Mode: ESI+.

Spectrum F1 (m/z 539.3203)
86.0970:70[C5H12N+] 120.0810:100[C8H10N+] 166.0867:6[C9H12NO2+] 199.1807:16[C11H23N2O+] 227.1757:12[C12H23N2O2+] 233.1648:40[C14H21N2O+] 245.1855:5[C12H25N2O3+] 261.1593:25[C15H21N2O2+] 267.1496:11[C17H19N2O+] 279.1702:24[C15H23N2O3+] 295.1432:9[C18H19N2O2+] 313.1542:20[C18H21N2O3+] 351.9756:6 374.2452:4
Call: Ion C30H43N4O5+, likely [M+H]+ of C30H42N4O5; structure open. RT 5.9 min.

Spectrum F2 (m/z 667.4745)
86.0970:65[C5H12N+] 183.1493:100[C10H19N2O+] 185.1645:23[C10H21N2O+] 211.1440:100[C11H19N2O2+] 213.1598:18[C11H21N2O2+] 245.1855:18 324.2278:49 342.2389:33[C17H32N3O4+] 409.3165:9 423.2967:14[C22H39N4O4+] 437.3129:11[C23H41N4O4+] 455.3235:35[C23H43N4O5+] 536.3789:13[C28H50N5O5+] 667.4764:18[C34H63N6O7+ precursor]
Call: Ion C34H63N6O7+, likely [M+H]+ of C34H62N6O7; structure open. RT 5.9 min.

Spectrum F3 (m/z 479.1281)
89.0603:1 102.0551:1 120.0661:3 120.0807:2 133.0861:1 137.0234:25[C7H5O3+] 150.0547:6[C8H8NO2+] 171.0765:3 178.0500:11[C9H8NO3+] 196.0604:18[C9H10NO4+] 224.0553:16[C10H10NO5+] 238.0710:100[C11H12NO5+] 256.0813:4[C11H14NO6+] 307.0927:2
Call: Composition C21H23N2O11+; not identified further. Class: Peptidomimetics. RT 6.0 min.

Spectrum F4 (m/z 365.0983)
81.0703:5[C6H9+] 86.0967:4[C5H12N+] 115.0581:2[C6H11S+] 120.0441:2[C7H6NO+] 120.0809:2[C8H10N+] 161.0710:5[C9H9N2O+] 182.0649:2[C9H12NOS+] 190.0321:29[C10H8NOS+] 200.0742:17[C9H14NO2S+] 207.0594:8[C10H11N2OS+] 212.0740:34[C10H14NO2S+] 246.0618:6[C10H16NO2S2+] 312.6786:3 365.0989:100[C17H21N2O3S2+ precursor]
Call: Composition C17H21N2O3S2+; not identified further. Possibly formed in the source. RT 6.0 min.

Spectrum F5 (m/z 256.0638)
86.9905:12[C3H3OS+] 105.0008:2 119.0163:16[C4H7O2S+] 120.0446:39[C7H6NO+] 150.0372:2 178.0321:94[C9H8NOS+ (C2H6O3 lost)] 191.9733:1 206.0271:100[C10H8NO2S+ (CH6O2 lost)] 220.0431:3 224.0376:32[C10H10NO3S+ (CH4O lost)] 238.0532:44[C11H12NO3S+ (H2O lost)] 256.0638:46[C11H14NO4S+ precursor]
Call: Ion C11H14NO4S+, likely [M+H]+ of C11H13NO4S; structure open. RT 6.0 min.

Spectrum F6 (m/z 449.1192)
106.0507:1 121.0286:21[C7H5O2+] 134.0602:5[C8H8NO+] 137.0233:24[C7H5O3+] 150.0550:4 157.0607:6[C6H9N2O3+] 162.0549:15[C9H8NO2+] 178.0499:10[C9H8NO3+] 180.0654:11[C9H10NO3+] 196.0604:18[C9H10NO4+] 208.0605:100[C10H10NO4+] 224.0553:78[C10H10NO5+] 277.0815:2 293.0754:1
Call: Ion C20H21N2O10+, likely [M+H]+ of C20H20N2O10; structure open. Class: Peptidomimetics. RT 6.0 min.

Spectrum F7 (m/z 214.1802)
81.0705:6[C6H9+] 83.0862:3 84.0814:1 90.9482:3 95.0860:15[C7H11+] 109.1016:5[C8H13+] 131.9297:2 149.9413:2 149.9610:8 151.1484:2 167.9714:2 168.1747:100[C11H22N+ (CH2O2 lost)] 172.9769:5 214.1801:27[C12H24NO2+ precursor]
Call: Composition C12H24NO2+; not identified further. Class: Carboxylic acids and derivatives. RT 6.1 min.

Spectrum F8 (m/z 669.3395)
86.0972:4[C5H12N+] 120.0810:27[C8H10N+] 130.0656:5[C9H8N+] 132.0808:6[C9H10N+] 159.0918:100[C10H11N2+] 177.1030:3 187.0867:12[C11H11N2O+] 205.0973:6[C11H13N2O2+] 244.1091:11[C13H14N3O2+] 279.1714:8[C15H23N2O3+] 289.1343:4 306.1611:4 391.1764:17[C22H23N4O3+] 510.2508:3
Call: Ion C37H45N6O6+, likely [M+H]+ of C37H44N6O6; structure open. Class: Polypeptides. RT 6.1 min.

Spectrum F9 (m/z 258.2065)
79.0548:8[C6H7+] 81.0706:13[C6H9+] 93.0703:9[C7H9+] 95.0861:21[C7H11+] 107.0860:9[C8H11+] 109.1012:8[C8H13+] 114.0554:8[C5H8NO2+] 121.1014:18[C9H13+] 135.1170:8[C10H15+] 177.1639:13[C13H21+ (CH7NO3 lost)] 194.1904:91[C13H24N+ (CH2O2 + H2O lost)] 212.2010:100[C13H26NO+ (CH2O2 lost)] 240.1962:15[C14H26NO2+ (H2O lost)] 258.2064:51[C14H28NO3+ precursor]
Call: Ion C14H28NO3+, likely [M+H]+ of C14H27NO3; structure open. RT 6.5 min.
Candidates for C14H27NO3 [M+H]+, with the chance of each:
  2-amino-3-oxotetradecanoic acid, CCCCCCCCCCCC(=O)C(N)C(=O)O: 0.13
  none of these: 0.87

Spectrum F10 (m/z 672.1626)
121.0286:8[C7H5O2+] 137.0234:21[C7H5O3+] 150.0550:3 157.0605:5[C6H9N2O3+] 162.0541:6 178.0503:9[C9H8NO3+] 180.0656:5[C9H10NO3+] 190.0491:7 196.0604:10[C9H10NO4+] 206.0448:7[C10H8NO4+] 208.0605:35[C10H10NO4+] 224.0553:100[C10H10NO5+] 242.0657:4[C10H12NO6+] 431.1091:3
Call: Composition C30H30N3O15+; not identified further. RT 6.6 min.

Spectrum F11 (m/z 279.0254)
175.0326:1 203.0274:100[C10H7N2OS+ (C2H4OS lost)] 234.0041:6[C11H8NOS2+ (CH3NO lost)] 251.0306:7[C11H11N2OS2+ (CO lost)] 261.0153:1 261.9991:16[C12H8NO2S2+ (NH3 lost)] 279.0256:62[C12H11N2O2S2+ precursor]
Call: Ion C12H11N2O2S2+, likely [M+H]+ of C12H10N2O2S2; structure open. RT 6.8 min.
Candidates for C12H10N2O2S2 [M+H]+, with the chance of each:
  Oc1ccccc1-c1nc(C2=NC(O)CS2)cs1 (in silico): 0.15
  none of these: 0.85

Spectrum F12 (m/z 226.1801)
81.0705:20[C6H9+] 83.0861:16[C6H11+] 95.0860:18[C7H11+] 97.1017:10[C7H13+] 107.0859:14[C8H11+] 120.0446:37 121.1014:14[C9H13+] 163.1481:28[C12H19+ (CH5NO2 lost)] 178.0321:28 180.1747:66[C12H22N+ (CH2O2 lost)] 185.1285:14 208.0427:66 208.1696:20[C13H22NO+ (H2O lost)] 226.1801:100[C13H24NO2+ precursor]
Call: Composition C13H24NO2+; not identified further. RT 6.9 min.

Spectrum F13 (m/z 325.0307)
176.0164:7[C9H6NOS+] 203.0274:1 219.9883:6[C10H6NOS2+] 222.0219:100[C10H8NO3S+] 261.0149:13[C12H9N2OS2+ (CH2O2 + H2O lost)] 279.0255:13[C12H11N2O2S2+ (CH2O2 lost)] 307.0205:26[C13H11N2O3S2+ (H2O lost)] 325.0311:23[C13H13N2O4S2+ precursor]
Call: Ion C13H13N2O4S2+, likely [M+H]+ of C13H12N2O4S2; structure open. RT 6.9 min.
Candidates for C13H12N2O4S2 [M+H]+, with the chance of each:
  O=C(NC(CS)C(=O)O)c1csc(-c2ccccc2O)n1 (in silico): 0.18
  none of these: 0.82

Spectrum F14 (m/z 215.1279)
81.0705:25[C6H9+] 83.0497:22[C5H7O+] 95.0860:29[C7H11+] 101.0602:70[C5H9O2+] 111.0444:100[C6H7O2+] 129.0548:62[C6H9O3+ (C5H10O lost)] 137.1325:26[C10H17+ (CH2O4 lost)] 147.0652:26[C6H11O4+ (C5H8 lost)] 151.1115:3 155.1431:16 169.1221:3 179.1069:4[C11H15O2+ (2 H2O lost)] 197.1172:6[C11H17O3+ (H2O lost)] 215.1281:46[C11H19O4+ precursor]
Call: Composition C11H19O4+; not identified further. RT 7.0 min.

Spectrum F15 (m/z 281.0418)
88.0219:2[C3H6NS+] 100.0219:3[C4H6NS+] 116.0168:43[C4H6NOS+] 120.0446:2[C7H6NO+] 123.0804:2[C8H11O+] 128.0165:8[C5H6NOS+] 154.0323:7[C7H8NOS+] 162.0042:22[C5H8NOS2+] 178.0321:3[C9H8NOS+] 190.0321:48[C10H8NOS+ (C2H5NOS lost)] 207.0585:3[C10H11N2OS+ (C2H2OS lost)] 236.0209:2 263.1640:2 281.0413:100[C12H13N2O2S2+ precursor]
Call: Ion C12H13N2O2S2+, likely [M+H]+ of C12H12N2O2S2; structure open. RT 7.1 min.

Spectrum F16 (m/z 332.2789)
81.0705:74[C6H9+] 93.0702:30[C7H9+] 95.0860:86[C7H11+] 107.0862:30[C8H11+] 109.1016:62[C8H13+] 121.1014:50[C9H13+] 135.1168:36[C10H15+] 155.1068:30[C9H15O2+] 172.1333:40[C9H18NO2+] 243.2112:31[C18H27+ (H11NO4 lost)] 261.2209:55[C18H29O+ (H9NO3 lost)] 279.2317:100[C18H31O2+ (2 H2O + NH3 lost)] 296.2303:46 296.2596:48[C18H34NO2+ (2 H2O lost)]
Call: Composition C18H38NO4+; not identified further. RT 7.1 min.

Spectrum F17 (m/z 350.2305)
81.0704:2[C6H9+] 95.0859:2[C7H11+] 123.1184:1 178.0319:1 194.1154:10[C9H17NNaO2+] 208.0945:17[C9H15NNaO3+] 213.9423:1 279.2317:5 305.0066:1 309.1561:2 312.8368:2 312.8672:2 312.8959:2 350.2307:100[C18H33NNaO4+ precursor]
Call: Composition C18H33NNaO4+; not identified further. RT 7.3 min.

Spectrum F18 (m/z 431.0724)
121.0288:1 128.9829:2 137.0057:31[C7H5OS+] 178.0323:1 190.0321:3 206.0272:37[C10H8NO2S+] 207.0349:2 208.0428:100[C10H10NO2S+] 248.0201:1 275.0307:2 367.0571:7[C19H15N2O2S2+ (CH2O2 + H2O lost)] 395.0523:4 413.0626:22[C20H17N2O4S2+ (H2O lost)] 431.0706:2[C20H19N2O5S2+ precursor]
Call: Ion C20H19N2O5S2+, likely [M+H]+ of C20H18N2O5S2; structure open. RT 7.3 min.

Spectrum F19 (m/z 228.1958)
81.0706:35[C6H9+] 83.0861:32[C6H11+] 95.0861:100[C7H11+] 97.1017:24[C7H13+] 109.1016:65[C8H13+] 119.0859:21[C9H11+] 128.9508:23 133.1013:23[C10H13+ (C3H13NO2 lost)] 163.9404:53 163.9640:15 175.1483:87[C13H19+ (2 H2O + NH3 lost)] 186.9567:23 193.1589:35[C13H21O+ (H2O + NH3 lost)] 228.1963:39[C13H26NO2+ precursor]
Call: Composition C13H26NO2+; not identified further. Class: Fatty Acyls. RT 7.3 min.

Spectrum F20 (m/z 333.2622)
81.0705:56[C6H9+] 93.0705:18[C7H9+] 95.0860:48[C7H11+] 107.0858:17[C8H11+] 109.1016:35[C8H13+] 121.1014:26[C9H13+] 123.1170:19[C9H15+] 127.1118:17[C8H15O+] 135.1167:25[C10H15+] 139.1117:15[C9H15O+] 173.1170:15[C9H17O3+] 187.1325:13[C10H19O3+] 261.2212:20[C18H29O+ (H8O4 lost)] 279.2318:100[C18H31O2+ (3 H2O lost)]
Call: Composition C18H37O5+; not identified further. Class: Fatty Acyls. RT 7.3 min.

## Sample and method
Sample origin: Escherichia coli
Mass spectrometer: Q Exactive
Method: chelomics
Material: culture extract
Treatment: domoic acid
Strain: Nissle
Dataset: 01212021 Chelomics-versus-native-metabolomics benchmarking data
